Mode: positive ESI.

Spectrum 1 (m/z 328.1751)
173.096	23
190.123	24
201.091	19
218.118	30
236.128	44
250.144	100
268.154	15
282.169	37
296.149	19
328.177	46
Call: Ion C16H26NO6+, likely [M+H]+ of C16H25NO6; structure open. RT 5.0 min.
Peak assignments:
173.096: C12H13O+ loss of C4H13NO5
190.123: C12H16NO+ loss of C4H10O5
201.091: C13H13O2+ loss of C3H13NO4
218.118: C13H16NO2+ loss of C3H10O4
236.128: C13H18NO3+ loss of C3H8O3
250.144: C14H20NO3+ loss of C2H6O3
268.154: C14H22NO4+ loss of C2H4O2
282.169: C15H24NO4+ loss of CH2O2
296.149: C15H22NO5+ loss of CH4O
328.177: C16H26NO6+ (precursor)

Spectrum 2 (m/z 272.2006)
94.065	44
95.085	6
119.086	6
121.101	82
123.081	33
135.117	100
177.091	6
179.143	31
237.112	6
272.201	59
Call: The ion is C18H26NO+. RT 5.0 min.
Peak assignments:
94.065: C6H8N+ loss of C12H18O
95.085: C7H11+ loss of C11H15NO
119.086: C9H11+ loss of C9H15NO
121.101: C9H13+ loss of C9H13NO
123.081: C8H11O+ loss of C10H15N
135.117: C10H15+ loss of C8H11NO
179.143: C12H19O+ loss of C6H7N
272.201: C18H26NO+ (precursor)

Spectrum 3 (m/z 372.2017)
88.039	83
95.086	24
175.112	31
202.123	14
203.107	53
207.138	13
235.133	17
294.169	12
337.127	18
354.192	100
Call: The ion is C18H30NO7+. RT 5.0 min.
Peak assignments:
88.039: C3H6NO2+
95.086: C7H11+
175.112: C12H15O+ loss of C6H15NO6
202.123: C13H16NO+ loss of C5H14O6
203.107: C13H15O2+ loss of C5H15NO5
207.138: C13H19O2+ loss of C5H11NO5
235.133: C14H19O3+ loss of C4H11NO4
294.169: C16H24NO4+ loss of C2H6O3
354.192: C18H28NO6+ loss of H2O

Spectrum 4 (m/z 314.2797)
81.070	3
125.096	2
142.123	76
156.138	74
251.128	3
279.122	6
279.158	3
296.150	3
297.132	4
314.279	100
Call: Level 4: C17H35N3O2 | [M+H]+. RT 5.1 min.
Peak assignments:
142.123: C8H16NO+ loss of C9H20N2O
156.138: C9H18NO+ loss of C8H18N2O
314.279: C17H36N3O2+ (precursor)

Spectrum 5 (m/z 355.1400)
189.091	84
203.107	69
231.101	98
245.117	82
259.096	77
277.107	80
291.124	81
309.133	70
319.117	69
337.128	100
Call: Ion C17H23O8+, likely [M+H]+ of C17H22O8; structure open. RT 5.1 min.
Peak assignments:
189.091: C12H13O2+ loss of C5H10O6
203.107: C13H15O2+ loss of C4H8O6
231.101: C14H15O3+ loss of C3H8O5
245.117: C15H17O3+ loss of C2H6O5
259.096: C15H15O4+ loss of C2H8O4
277.107: C15H17O5+ loss of C2H6O3
291.124: C16H19O5+ loss of CH2O2 + H2O
309.133: C16H21O6+ loss of CH2O2
319.117: C17H19O6+ loss of 2 H2O
337.128: C17H21O7+ loss of H2O

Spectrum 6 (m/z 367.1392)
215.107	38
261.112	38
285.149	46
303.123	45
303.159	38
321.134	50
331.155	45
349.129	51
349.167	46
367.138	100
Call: Ion C18H23O8+, likely [M+H]+ of C18H22O8; structure open. RT 5.1 min.
Peak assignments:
215.107: C14H15O2+ loss of C4H8O6
261.112: C15H17O4+ loss of C3H6O4
303.123: C17H19O5+ loss of CH2O2 + H2O
321.134: C17H21O6+ loss of CH2O2
349.129: C18H21O7+ loss of H2O
367.138: C18H23O8+ (precursor)

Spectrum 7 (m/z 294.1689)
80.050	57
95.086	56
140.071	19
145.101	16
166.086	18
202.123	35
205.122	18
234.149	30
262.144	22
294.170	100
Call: The ion is C16H24NO4+. RT 5.1 min.
Peak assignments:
80.050: C5H6N+
95.086: C7H11+ loss of C9H13NO4
140.071: C7H10NO2+ loss of C9H14O2
145.101: C11H13+ loss of C5H11NO4
166.086: C9H12NO2+ loss of C7H12O2
202.123: C13H16NO+ loss of C3H8O3
205.122: C13H17O2+ loss of C3H7NO2
234.149: C14H20NO2+ loss of C2H4O2
262.144: C15H20NO3+ loss of CH4O
294.170: C16H24NO4+ (precursor)

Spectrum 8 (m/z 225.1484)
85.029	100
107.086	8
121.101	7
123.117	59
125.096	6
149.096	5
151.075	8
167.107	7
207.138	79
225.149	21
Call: Ion C13H21O3+, likely [M+H]+ of C13H20O3; structure open. RT 5.1 min.
Peak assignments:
85.029: C4H5O2+ loss of C9H16O
107.086: C8H11+ loss of C5H10O3
121.101: C9H13+ loss of C4H8O3
123.117: C9H15+ loss of C4H6O3
125.096: C8H13O+ loss of C5H8O2
149.096: C10H13O+ loss of C3H8O2
151.075: C9H11O2+ loss of C4H10O
167.107: C10H15O2+ loss of C3H6O
207.138: C13H19O2+ loss of H2O
225.149: C13H21O3+ (precursor)

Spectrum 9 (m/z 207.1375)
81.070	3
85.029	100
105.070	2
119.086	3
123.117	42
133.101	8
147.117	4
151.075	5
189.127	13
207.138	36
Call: The ion is C13H19O2+. RT 5.1 min.
Peak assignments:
85.029: C4H5O2+ loss of C9H14
123.117: C9H15+ loss of C4H4O2
133.101: C10H13+ loss of C3H6O2
147.117: C11H15+ loss of C2H4O2
151.075: C9H11O2+ loss of C4H8
189.127: C13H17O+ loss of H2O
207.138: C13H19O2+ (precursor)

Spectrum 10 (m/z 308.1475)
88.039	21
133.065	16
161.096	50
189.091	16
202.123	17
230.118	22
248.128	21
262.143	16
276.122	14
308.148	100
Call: The ion is C16H22NO5+. Likely class: Carboxylic acids and derivatives. RT 5.1 min.
Peak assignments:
88.039: C3H6NO2+
133.065: C9H9O+ loss of C7H13NO4
161.096: C11H13O+ loss of C5H9NO4
189.091: C12H13O2+ loss of C4H9NO3
202.123: C13H16NO+ loss of C3H6O4
230.118: C14H16NO2+ loss of C2H6O3
248.128: C14H18NO3+ loss of C2H4O2
262.143: C15H20NO3+ loss of CH2O2
276.122: C15H18NO4+ loss of CH4O
308.148: C16H22NO5+ (precursor)

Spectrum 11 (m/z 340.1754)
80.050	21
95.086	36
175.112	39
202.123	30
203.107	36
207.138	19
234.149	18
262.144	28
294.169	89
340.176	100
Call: Ion C17H26NO6+, likely [M+H]+ of C17H25NO6; structure open. Likely class: Carboxylic acids and derivatives. RT 5.2 min.
Peak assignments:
80.050: C5H6N+
95.086: C7H11+
175.112: C12H15O+ loss of C5H11NO5
202.123: C13H16NO+ loss of C4H10O5
203.107: C13H15O2+ loss of C4H11NO4
207.138: C13H19O2+ loss of C4H7NO4
234.149: C14H20NO2+ loss of C3H6O4
262.144: C15H20NO3+ loss of C2H6O3
294.169: C16H24NO4+ loss of CH2O2
340.176: C17H26NO6+ (precursor)

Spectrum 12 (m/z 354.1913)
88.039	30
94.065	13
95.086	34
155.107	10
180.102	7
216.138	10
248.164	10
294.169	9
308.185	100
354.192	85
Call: Ion C18H28NO6+, likely [M+H]+ of C18H27NO6; structure open. Likely class: Carboxylic acids and derivatives. RT 5.2 min.
Peak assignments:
88.039: C3H6NO2+
94.065: C6H8N+
95.086: C7H11+
155.107: C9H15O2+ loss of C9H13NO4
180.102: C10H14NO2+ loss of C8H14O4
216.138: C14H18NO+ loss of C4H10O5
248.164: C15H22NO2+ loss of C3H6O4
294.169: C16H24NO4+ loss of C2H4O2
308.185: C17H26NO4+ loss of CH2O2
354.192: C18H28NO6+ (precursor)

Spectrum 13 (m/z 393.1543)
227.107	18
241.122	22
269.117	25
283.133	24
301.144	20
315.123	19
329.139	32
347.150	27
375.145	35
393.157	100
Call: The ion is C20H25O8+. RT 5.2 min.
Peak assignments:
227.107: C15H15O2+ loss of C5H10O6
241.122: C16H17O2+ loss of C4H8O6
269.117: C17H17O3+ loss of C3H8O5
283.133: C18H19O3+ loss of C2H6O5
301.144: C18H21O4+ loss of C2H4O4
315.123: C18H19O5+ loss of C2H6O3
329.139: C19H21O5+ loss of CH2O2 + H2O
347.150: C19H23O6+ loss of CH2O2
375.145: C20H23O7+ loss of H2O
393.157: C20H25O8+ (precursor)

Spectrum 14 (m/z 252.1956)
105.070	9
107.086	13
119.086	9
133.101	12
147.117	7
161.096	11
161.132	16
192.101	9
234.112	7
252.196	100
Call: The ion is C15H26NO2+. RT 5.3 min.
Peak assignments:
105.070: C8H9+ loss of C7H17NO2
107.086: C8H11+ loss of C7H15NO2
119.086: C9H11+ loss of C6H15NO2
133.101: C10H13+ loss of C5H13NO2
147.117: C11H15+ loss of C4H11NO2
161.132: C12H17+ loss of C3H9NO2
252.196: C15H26NO2+ (precursor)

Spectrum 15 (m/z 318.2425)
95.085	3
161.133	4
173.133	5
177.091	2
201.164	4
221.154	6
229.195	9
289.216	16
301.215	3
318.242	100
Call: The ion is C20H32NO2+. RT 5.3 min.
Peak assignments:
95.085: C7H11+
161.133: C12H17+ loss of C8H15NO2
173.133: C13H17+ loss of C7H15NO2
177.091: C11H13O2+ loss of C9H19N
201.164: C15H21+ loss of C5H11NO2
221.154: C14H21O2+ loss of C6H11N
229.195: C17H25+ loss of C3H7NO2
289.216: C19H29O2+ loss of CH3N
301.215: C20H29O2+ loss of NH3
318.242: C20H32NO2+ (precursor)

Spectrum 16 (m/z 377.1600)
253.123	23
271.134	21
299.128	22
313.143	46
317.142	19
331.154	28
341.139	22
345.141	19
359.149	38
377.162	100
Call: The ion is C20H25O7+. RT 5.4 min.
Peak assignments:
253.123: C17H17O2+ loss of C3H8O5
271.134: C17H19O3+ loss of C3H6O4
299.128: C18H19O4+ loss of C2H6O3
313.143: C19H21O4+ loss of CH2O2 + H2O
331.154: C19H23O5+ loss of CH2O2
341.139: C20H21O5+ loss of 2 H2O
359.149: C20H23O6+ loss of H2O
377.162: C20H25O7+ (precursor)

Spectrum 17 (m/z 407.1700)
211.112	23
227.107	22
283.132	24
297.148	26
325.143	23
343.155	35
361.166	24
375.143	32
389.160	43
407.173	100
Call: Formula C21H26O8 ([M+H]+), rings plus double bonds: 9. No structure assigned. RT 5.4 min.
Peak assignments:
211.112: C15H15O+ loss of C6H12O7
227.107: C15H15O2+ loss of C6H12O6
283.132: C18H19O3+ loss of C3H8O5
297.148: C19H21O3+ loss of C2H6O5
325.143: C20H21O4+ loss of CH6O4
343.155: C20H23O5+ loss of CH2O2 + H2O
361.166: C20H25O6+ loss of CH2O2
375.143: C20H23O7+ loss of CH4O
389.160: C21H25O7+ loss of H2O
407.173: C21H27O8+ (precursor)

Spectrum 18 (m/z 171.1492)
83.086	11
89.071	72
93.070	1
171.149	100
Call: Ion C9H19N2O+, likely [M+H]+ of C9H18N2O; structure open. RT 5.5 min.
Peak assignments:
83.086: C6H11+ loss of C3H8N2O
89.071: C3H9N2O+ loss of C6H10
171.149: C9H19N2O+ (precursor)

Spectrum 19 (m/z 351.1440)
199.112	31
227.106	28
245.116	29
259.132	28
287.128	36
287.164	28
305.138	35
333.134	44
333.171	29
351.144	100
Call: The ion is C18H23O7+. RT 5.5 min.
Peak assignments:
199.112: C14H15O+ loss of C4H8O6
227.106: C15H15O2+ loss of C3H8O5
245.116: C15H17O3+ loss of C3H6O4
287.128: C17H19O4+ loss of CH2O2 + H2O
305.138: C17H21O5+ loss of CH2O2
333.134: C18H21O6+ loss of H2O
351.144: C18H23O7+ (precursor)

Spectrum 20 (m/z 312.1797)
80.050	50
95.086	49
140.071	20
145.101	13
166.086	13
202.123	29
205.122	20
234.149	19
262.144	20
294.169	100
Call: Best ion formula, uncertain: C16H26NO5+. This ion alone may not settle the call. RT 5.5 min.
Peak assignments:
80.050: C5H6N+
95.086: C7H11+
140.071: C7H10NO2+ loss of C9H16O3
145.101: C11H13+ loss of C5H13NO5
166.086: C9H12NO2+ loss of C7H14O3
202.123: C13H16NO+ loss of C3H10O4
205.122: C13H17O2+ loss of C3H9NO3
234.149: C14H20NO2+ loss of C2H6O3
262.144: C15H20NO3+ loss of CH6O2
294.169: C16H24NO4+ loss of H2O

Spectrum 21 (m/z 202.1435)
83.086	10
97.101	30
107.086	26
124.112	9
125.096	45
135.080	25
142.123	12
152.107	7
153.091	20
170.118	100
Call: The ion is C10H20NO3+. Likely class: Fatty Acyls. RT 5.5 min.
Peak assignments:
83.086: C6H11+ loss of C4H9NO3
97.101: C7H13+ loss of C3H7NO3
107.086: C8H11+ loss of C2H9NO3
124.112: C8H14N+ loss of C2H6O3
125.096: C8H13O+ loss of C2H7NO2
135.080: C9H11O+ loss of CH9NO2
142.123: C8H16NO+ loss of C2H4O2
152.107: C9H14NO+ loss of CH6O2
153.091: C9H13O2+ loss of CH7NO
170.118: C9H16NO2+ loss of CH4O

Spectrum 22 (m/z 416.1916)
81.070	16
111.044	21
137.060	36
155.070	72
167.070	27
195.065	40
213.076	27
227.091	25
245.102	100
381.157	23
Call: Ion C19H30NO9+, likely [M+NH4]+ of C19H26O9; structure open. RT 5.5 min.
Peak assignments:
81.070: C6H9+
111.044: C6H7O2+
137.060: C8H9O2+
155.070: C8H11O3+
167.070: C9H11O3+
195.065: C10H11O4+
213.076: C10H13O5+
227.091: C11H15O5+ loss of C8H15NO4
245.102: C11H17O6+ loss of C8H13NO3

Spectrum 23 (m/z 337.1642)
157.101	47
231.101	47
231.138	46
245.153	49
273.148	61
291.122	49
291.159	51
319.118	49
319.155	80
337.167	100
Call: Ion C18H25O6+, likely [M+H]+ of C18H24O6; structure open. RT 5.5 min.
Peak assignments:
157.101: C12H13+ loss of C6H12O6
231.101: C14H15O3+ loss of C4H10O3
231.138: C15H19O2+ loss of C3H6O4
245.153: C16H21O2+ loss of C2H4O4
273.148: C17H21O3+ loss of CH2O2 + H2O
291.122: C16H19O5+ loss of C2H6O
291.159: C17H23O4+ loss of CH2O2
319.155: C18H23O5+ loss of H2O
337.167: C18H25O6+ (precursor)

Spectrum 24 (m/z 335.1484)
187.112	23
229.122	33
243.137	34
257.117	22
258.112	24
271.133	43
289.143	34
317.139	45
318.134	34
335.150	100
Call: The ion is C18H23O6+. May be an in-source fragment. RT 5.6 min.
Peak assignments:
187.112: C13H15O+ loss of C5H8O5
229.122: C15H17O2+ loss of C3H6O4
243.137: C16H19O2+ loss of C2H4O4
257.117: C16H17O3+ loss of C2H6O3
271.133: C17H19O3+ loss of CH2O2 + H2O
289.143: C17H21O4+ loss of CH2O2
317.139: C18H21O5+ loss of H2O
335.150: C18H23O6+ (precursor)

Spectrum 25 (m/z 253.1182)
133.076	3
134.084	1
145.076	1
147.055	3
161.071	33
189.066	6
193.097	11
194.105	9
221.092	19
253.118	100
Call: The ion is C12H17N2O4+. RT 5.6 min.
Peak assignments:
133.076: C8H9N2+ loss of C4H8O4
147.055: C8H7N2O+ loss of C4H10O3
161.071: C9H9N2O+ loss of C3H8O3
189.066: C10H9N2O2+ loss of C2H8O2
193.097: C10H13N2O2+ loss of C2H4O2
194.105: C10H14N2O2+•
221.092: C11H13N2O3+ loss of CH4O
253.118: C12H17N2O4+ (precursor)

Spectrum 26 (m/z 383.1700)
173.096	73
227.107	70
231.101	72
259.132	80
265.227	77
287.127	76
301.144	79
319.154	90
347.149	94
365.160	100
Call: Ion C19H27O8+, likely [M+H]+ of C19H26O8; structure open. RT 5.6 min.
Peak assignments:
173.096: C12H13O+
231.101: C14H15O3+ loss of C5H12O5
287.127: C17H19O4+ loss of C2H8O4
301.144: C18H21O4+ loss of CH6O4
319.154: C18H23O5+ loss of CH2O2 + H2O
347.149: C19H23O6+ loss of 2 H2O
365.160: C19H25O7+ loss of H2O

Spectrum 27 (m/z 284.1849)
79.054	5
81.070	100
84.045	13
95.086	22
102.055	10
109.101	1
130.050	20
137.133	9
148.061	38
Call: C15H26NO4, seen as [M]+. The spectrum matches N-geranyl-L-glutamic acid, CC(C)=CCCC(C)=CC[NH2+]C(CCC(=O)O)C(=O)O (MSI level 2). (Carboxylic acids and derivatives). RT 5.7 min.
Peak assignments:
79.054: C6H7+
81.070: C6H9+
84.045: C4H6NO+
95.086: C7H11+ loss of C8H15NO4
102.055: C4H8NO2+ loss of C11H18O2
109.101: C8H13+ loss of C7H13NO4
130.050: C5H8NO3+ loss of C10H18O
137.133: C10H17+ from *CC=C(C)CCC=C(C)C
148.061: C5H10NO4+ loss of C10H16

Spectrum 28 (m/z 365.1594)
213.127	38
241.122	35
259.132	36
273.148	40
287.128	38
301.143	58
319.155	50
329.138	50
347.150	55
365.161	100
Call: The ion is C19H25O7+. RT 5.7 min.
Peak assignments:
213.127: C15H17O+ loss of C4H8O6
241.122: C16H17O2+ loss of C3H8O5
259.132: C16H19O3+ loss of C3H6O4
273.148: C17H21O3+ loss of C2H4O4
287.128: C17H19O4+ loss of C2H6O3
301.143: C18H21O4+ loss of CH2O2 + H2O
319.155: C18H23O5+ loss of CH2O2
329.138: C19H21O5+ loss of 2 H2O
347.150: C19H23O6+ loss of H2O
365.161: C19H25O7+ (precursor)

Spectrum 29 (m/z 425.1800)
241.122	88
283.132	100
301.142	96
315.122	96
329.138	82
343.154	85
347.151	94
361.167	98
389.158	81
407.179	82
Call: The ion is C21H29O9+. RT 5.7 min.
Peak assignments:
241.122: C16H17O2+ loss of C5H12O7
283.132: C18H19O3+ loss of C3H10O6
315.122: C18H19O5+ loss of C3H10O4
329.138: C19H21O5+ loss of C2H8O4
343.154: C20H23O5+ loss of CH6O4

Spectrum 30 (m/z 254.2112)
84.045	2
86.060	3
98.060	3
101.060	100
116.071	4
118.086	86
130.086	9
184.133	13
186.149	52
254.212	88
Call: The ion is C15H28NO2+. RT 5.7 min.
Peak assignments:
101.060: C5H9O2+ loss of C10H19N
116.071: C5H10NO2+ loss of C10H18
118.086: C5H12NO2+ loss of C10H16
130.086: C6H12NO2+ loss of C9H16
184.133: C10H18NO2+ loss of C5H10
186.149: C10H20NO2+ loss of C5H8
254.212: C15H28NO2+ (precursor)

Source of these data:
Source given for the study: environmental samples
MS platform: Q Exactive
Study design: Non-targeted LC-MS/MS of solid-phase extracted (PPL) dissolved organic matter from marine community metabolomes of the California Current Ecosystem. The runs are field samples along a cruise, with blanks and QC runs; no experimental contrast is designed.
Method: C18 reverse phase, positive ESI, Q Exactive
Material: seawater dissolved organic matter
Latitude and longitude as deposited: 34.85 N, 121.57 W
Extract: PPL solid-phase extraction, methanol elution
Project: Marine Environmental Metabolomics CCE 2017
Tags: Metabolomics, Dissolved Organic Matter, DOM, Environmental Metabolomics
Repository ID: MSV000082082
